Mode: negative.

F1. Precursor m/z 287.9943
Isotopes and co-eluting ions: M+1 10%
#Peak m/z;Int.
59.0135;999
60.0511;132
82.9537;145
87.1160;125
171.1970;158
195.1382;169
Unassigned. RT 15.0 min. CE 35.

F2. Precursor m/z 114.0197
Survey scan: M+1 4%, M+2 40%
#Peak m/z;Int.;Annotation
40.0190;324;C2H2N- loss of C2H2O3
41.9982;999;CNO- loss of C3H4O2
43.0186;132;C2H3O- loss of C2HNO2
44.9979;166;CHO2- loss of C3H3NO
52.0190;461;C3H2N- loss of CH2O3
68.0139;121;C3H2NO- loss of CH2O2
72.0090;160;C2H2NO2- loss of C2H2O
72.9930;226;C2HO3- loss of C2H3N
92.0390;127;
96.0088;502;C4H2NO2- loss of H2O
The ion is C4H4NO3-. (p = 1.00). RT 15.1 min. CE 35.

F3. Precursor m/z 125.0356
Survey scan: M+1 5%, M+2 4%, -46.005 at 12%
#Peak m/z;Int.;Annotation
40.0189;656;C2H2N- loss of C3H3NO2
41.0142;210;
41.9982;999;CNO- loss of C4H5NO
44.0139;100;CH2NO- loss of C4H3NO
65.9983;690;C3NO- loss of C2H5NO
67.0299;564;C3H3N2- loss of C2H2O2
68.0141;185;C3H2NO- loss of C2H3NO
84.0090;96;C3H2NO2- loss of C2H3N
97.0406;115;C4H5N2O- loss of CO
125.0352;141;C5H5N2O2- (precursor)
The ion is C5H5N2O2-. (p = 1.00). RT 15.1 min. CE 35.

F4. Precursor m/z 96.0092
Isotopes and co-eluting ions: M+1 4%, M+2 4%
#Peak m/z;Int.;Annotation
40.0189;438;C2H2N- loss of C2O2
41.0029;385;C2HO- loss of C2HNO
41.0142;211;
41.9982;694;CNO- loss of C3H2O
50.0033;999;C3N- loss of CH2O2
52.0190;258;C3H2N- loss of CO2
65.9982;195;C3NO- loss of CH2O
68.0139;812;C3H2NO- loss of CO
69.0092;141;
96.0088;269;C4H2NO2- (precursor)
The ion is C4H2NO2-. (p = 1.00). RT 15.2 min. CE 35.

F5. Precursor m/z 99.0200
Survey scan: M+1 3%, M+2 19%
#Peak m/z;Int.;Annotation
40.0064;33;
40.0190;51;C2H2N- loss of CHNO2
41.0142;521;
41.9982;999;CNO- loss of C2H3NO
55.0299;35;
59.0138;37;
78.9589;34;
80.9630;85;
99.0197;184;C3H3N2O2- (precursor)
Ion C3H3N2O2-, likely [M-H]- of C3H4N2O2; structure open. (p = 0.97). RT 15.2 min. CE 35.
Structure candidates for C3H4N2O2 [M-H]-, most likely first: Hydantoin, O=C1CNC(=O)N1, p=0.15 | 2-amino-1,3-oxazol-4-one, NC1=NC(=O)CO1, p=0.09 | N#CNC(=O)CO (in silico), p=0.07 | none of these, p=0.69

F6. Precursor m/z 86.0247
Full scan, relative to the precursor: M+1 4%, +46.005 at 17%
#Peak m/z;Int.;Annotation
40.0064;88;
40.0189;310;C2H2N- loss of CH2O2
41.0030;118;C2HO- loss of CH3NO
41.9982;999;CNO- loss of C2H4O
43.0186;92;C2H3O- loss of HNCO
44.0139;831;CH2NO- loss of C2H2O
44.9979;112;CHO2- loss of C2H3N
59.0136;77;C2H3O2- loss of HCN
68.0140;67;C3H2NO- loss of H2O
86.0245;256;C3H4NO2- (precursor)
The ion is C3H4NO2-. (p = 0.99). RT 15.2 min. CE 35.

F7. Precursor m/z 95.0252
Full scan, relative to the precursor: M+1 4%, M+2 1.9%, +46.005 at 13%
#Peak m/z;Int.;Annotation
40.0189;250;C2H2N- loss of C2HNO
41.0142;117;
41.9982;999;CNO- loss of C3H3N
44.0139;341;
50.0033;959;C3N- loss of CH3NO
52.0190;103;C3H2N- loss of HNCO
65.0143;327;C3HN2- loss of CH2O
68.0139;923;C3H2NO- loss of HCN
76.9698;795;
95.0248;588;C4H3N2O- (precursor)
The ion is C4H3N2O-. (p = 1.00). RT 15.3 min. CE 35.

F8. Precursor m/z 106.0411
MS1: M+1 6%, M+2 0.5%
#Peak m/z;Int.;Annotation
41.0142;999;
45.9931;54;
64.0190;81;C4H2N- loss of CH2N2
65.0143;112;C3HN2- loss of C2H3N
106.0408;322;C5H4N3- (precursor)
The ion is C5H4N3-. (p = 1.00). RT 15.3 min. CE 35.

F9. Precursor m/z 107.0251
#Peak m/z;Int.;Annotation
40.0189;84;C2H2N- loss of C3HNO
41.0142;999;
42.0112;92;
42.0175;163;
64.0065;418;C3N2-•
64.0190;74;C4H2N- loss of HNCO
65.0143;743;C3HN2- loss of C2H2O
65.9983;374;C3NO- loss of C2H3N
66.0095;149;
107.0248;91;C5H3N2O- (precursor)
The ion is C5H3N2O-. (p = 1.00). RT 15.3 min. CE 35.

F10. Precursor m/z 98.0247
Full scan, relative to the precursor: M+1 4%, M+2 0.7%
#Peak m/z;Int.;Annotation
40.0189;999;C2H2N- loss of C2H2O2
41.0029;39;
41.0142;182;
41.9982;247;CNO- loss of C3H4O
50.0033;40;
52.0190;32;
66.0095;82;
98.0245;378;C4H4NO2- (precursor)
Ion C4H4NO2-, likely [M-H]- of C4H5NO2; structure open. (p = 0.99). RT 15.3 min. CE 35.

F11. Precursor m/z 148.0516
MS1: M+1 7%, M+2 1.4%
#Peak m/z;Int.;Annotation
40.0189;585;C2H2N- loss of C5H4N2O
41.9982;627;CNO- loss of C6H6N2
59.0136;225;
65.0142;999;C3HN2- loss of C4H5NO
65.9983;443;C3NO- loss of C4H6N2
67.0299;322;C3H3N2- loss of C4H3NO
91.0299;232;C5H3N2- loss of C2H3NO
106.0408;254;C5H4N3- loss of C2H2O
121.0404;328;C6H5N2O- loss of HCN
148.0513;253;C7H6N3O- (precursor)
Ion C7H6N3O-, likely [M-H]- of C7H7N3O; structure open. (p = 0.99). RT 15.3 min. CE 35.
Structure candidates for C7H7N3O [M-H]-, most likely first: 4-amino-6-methyl-2-oxo-1H-pyridine-3-carbonitrile, Cc1cc(N)c(C#N)c(=O)[nH]1, p=0.10 | none of these, p=0.90

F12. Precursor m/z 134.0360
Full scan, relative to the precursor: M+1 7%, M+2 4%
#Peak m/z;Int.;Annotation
40.0189;457;C2H2N- loss of C4H2N2O
41.0142;225;
41.9982;455;CNO- loss of C5H4N2
59.0136;290;
64.0064;322;C3N2-•
65.0143;999;C3HN2- loss of C3H3NO
65.9983;376;C3NO- loss of C3H4N2
91.0299;210;C5H3N2- loss of HNCO
107.0248;451;C5H3N2O- loss of HCN
134.0357;220;C6H4N3O- (precursor)
Ion C6H4N3O-, likely [M-H]- of C6H5N3O; structure open. (p = 1.00). RT 15.3 min. CE 35.

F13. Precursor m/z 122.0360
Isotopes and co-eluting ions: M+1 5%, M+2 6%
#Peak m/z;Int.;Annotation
40.0189;205;C2H2N- loss of C3H2N2O
41.0142;626;
41.9982;999;CNO- loss of C4H4N2
65.0142;213;C3HN2- loss of C2H3NO
67.0299;192;C3H3N2- loss of C2HNO
79.0299;208;C4H3N2- loss of HNCO
82.0170;292;C3H2N2O-•
94.0295;71;
95.0248;134;C4H3N2O- loss of HCN
122.0356;233;C5H4N3O- (precursor)
The ion is C5H4N3O-. (p = 1.00). RT 15.3 min. CE 35.

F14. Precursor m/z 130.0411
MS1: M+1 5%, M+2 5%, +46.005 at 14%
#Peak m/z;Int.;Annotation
41.0142;137;
41.9982;124;
58.0296;100;
59.0136;128;
64.0064;330;C3N2-•
65.0143;999;C3HN2- loss of C4H3N
88.0065;100;
89.0143;255;
103.0299;192;
130.0408;442;C7H4N3- (precursor)
Ion C7H4N3-, likely [M-H]- of C7H5N3; structure open. (p = 0.95). RT 15.3 min. CE 35.
Structure candidates for C7H5N3 [M-H]-, most likely first: (4-iminocyclohexa-2,5-dien-1-ylidene)cyanamide, N#CN=C1C=CC(=N)C=C1, p=0.18 | 2-methylprop-1-ene-1,1,3-tricarbonitrile, CC(CC#N)=C(C#N)C#N, p=0.13 | Cc1[nH]c(C#N)cc1C#N (in silico), p=0.04 | none of these, p=0.65

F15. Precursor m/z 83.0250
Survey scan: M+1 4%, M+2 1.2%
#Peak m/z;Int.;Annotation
40.0064;171;
40.0189;999;C2H2N- loss of HNCO
41.0142;655;
41.9982;702;CNO- loss of C2H3N
65.0143;210;C3HN2- loss of H2O
65.9983;116;C3NO- loss of NH3
68.0014;83;
83.0248;440;C3H3N2O- (precursor)
The ion is C3H3N2O-. (p = 1.00). RT 15.3 min. CE 35.

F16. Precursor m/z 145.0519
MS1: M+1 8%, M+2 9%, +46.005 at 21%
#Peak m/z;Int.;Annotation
40.0189;168;C2H2N- loss of C5H3N3
50.0033;170;C3N- loss of C4H5N3
59.0136;227;
64.0190;328;C4H2N- loss of C3H3N3
65.0142;403;C3HN2- loss of C4H4N2
77.0143;204;C4HN2- loss of C3H4N2
90.0096;144;C4N3- loss of C3H5N
91.0299;213;C5H3N2- loss of C2H2N2
118.0408;999;C6H4N3- loss of HCN
145.0516;187;C7H5N4- (precursor)
Ion C7H5N4-, likely [M-H]- of C7H6N4; structure open. (p = 0.99). RT 15.3 min. CE 35.
Structure candidates for C7H6N4 [M-H]-, most likely first: 2-[2-(cyanomethyl)-1H-imidazol-5-yl]acetonitrile, N#CCc1cnc(CC#N)[nH]1, p=0.19 | N#CCc1nc[nH]c1CC#N (in silico), p=0.04 | Cc1nc(CC#N)c(C#N)[nH]1 (in silico), p=0.03 | none of these, p=0.74

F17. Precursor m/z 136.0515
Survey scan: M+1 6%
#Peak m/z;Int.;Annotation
40.0189;450;C2H2N- loss of C4H4N2O
41.0142;308;
41.9982;999;CNO- loss of C5H6N2
50.0033;218;C3N- loss of C3H6N2O
59.0136;261;
65.0142;450;C3HN2- loss of C3H5NO
65.9983;158;C3NO- loss of C3H6N2
67.0299;994;C3H3N2- loss of C3H3NO
82.0296;192;C4H4NO- loss of C2H2N2
109.0404;616;C5H5N2O- loss of HCN
Ion C6H6N3O-, likely [M-H]- of C6H7N3O; structure open. (p = 0.99). RT 15.3 min. CE 35.

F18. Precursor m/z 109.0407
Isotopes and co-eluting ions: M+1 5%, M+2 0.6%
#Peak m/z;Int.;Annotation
40.0189;321;C2H2N- loss of C3H3NO
41.9982;227;CNO- loss of C4H5N
44.0139;58;CH2NO- loss of C4H3N
50.0033;191;C3N- loss of C2H5NO
58.0295;186;
65.0142;101;C3HN2- loss of C2H4O
67.0299;999;C3H3N2- loss of C2H2O
68.0139;68;C3H2NO- loss of C2H3N
82.0296;182;C4H4NO- loss of HCN
109.0404;216;C5H5N2O- (precursor)
The ion is C5H5N2O-. (p = 1.00). RT 15.3 min. CE 35.

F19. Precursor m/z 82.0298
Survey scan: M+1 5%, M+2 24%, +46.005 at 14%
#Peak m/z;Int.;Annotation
40.0189;999;C2H2N- loss of C2H2O
41.0029;112;C2HO- loss of C2H3N
41.0142;305;
64.0191;35;
65.9983;56;C3NO- loss of CH4
66.0095;52;
82.0296;512;C4H4NO- (precursor)
Ion C4H4NO-, likely [M-H]- of C4H5NO; structure open. Likely class: Organooxygen compounds. (p = 0.99). RT 15.3 min. CE 35.
Structure candidates for C4H5NO [M-H]-, most likely first: 3-oxobutanenitrile, CC(=O)CC#N, p=0.26 | none of these, p=0.74

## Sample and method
Species: Homo sapiens
MS platform: Thermo Orbitrap Fusion Lumos Tribrid
Preparation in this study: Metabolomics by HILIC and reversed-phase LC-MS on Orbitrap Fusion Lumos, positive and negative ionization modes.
Run details: method: HILIC negative mode; treatment: rapamycin (mTOR inhibitor); material: CAR-T cells; health: leukemia, short-term responder to CD19 CAR T therapy; outcome: Short term responders
Study: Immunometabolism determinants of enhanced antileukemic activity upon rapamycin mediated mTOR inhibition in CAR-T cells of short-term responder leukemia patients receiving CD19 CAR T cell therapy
